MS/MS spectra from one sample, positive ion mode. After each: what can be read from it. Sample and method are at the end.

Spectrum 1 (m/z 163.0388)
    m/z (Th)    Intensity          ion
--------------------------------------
     79.0538        0.011
     95.0488        0.012
    107.0126        0.014
    109.0645        0.009
    111.0438        0.070
    120.0203        0.029
    121.0282        0.012
    125.0234        0.009
    125.0595        0.047
    135.0439        0.797    C8H7O2+
    138.0307        0.009
    153.0545        0.136
    163.0389        1.000  precursor
Composition C9H7O3+; not identified further. Eluted at 545 s.

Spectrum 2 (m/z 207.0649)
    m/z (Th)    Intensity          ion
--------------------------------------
    135.0440        0.018
    149.0234        0.231    C8H5O3+
    163.0390        1.000    C9H7O3+
    164.0423        0.042
    179.1263        0.030
    207.0652        0.941  precursor
Composition C11H11O4+; not identified further. Eluted at 542 s.

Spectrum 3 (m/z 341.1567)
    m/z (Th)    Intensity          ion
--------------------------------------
    127.0727        0.011 C5H12NaO2+
    139.0001        0.020  C4H4NaO4+
    139.0727        0.019 C6H12NaO2+
    157.0834        0.022 C6H14NaO3+
    225.0732        0.239 C9H14NaO5+
    255.0838        0.209 C10H16NaO6+
    341.1568        1.000  precursor
C15H26NaO7+; most likely C15H26O7 as [M+Na]+. No structure assigned. Class: Fatty Acyls. Eluted at 553 s.
Possible structures for C15H26O7 [M+Na]+ (probability): CCC(CO)(CO)COC(=O)C=CC(=O)OCC(C)(C)CO (in silico), p=0.11 | none of these, p=0.89

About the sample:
Source given for the study: environmental samples
Acquired on: Q Exactive
Preparation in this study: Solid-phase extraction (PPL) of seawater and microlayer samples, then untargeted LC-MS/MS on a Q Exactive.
Sample metadata: material: filter; setting: seaspray mesocosm; extract: solid-phase extraction (PPL)
Data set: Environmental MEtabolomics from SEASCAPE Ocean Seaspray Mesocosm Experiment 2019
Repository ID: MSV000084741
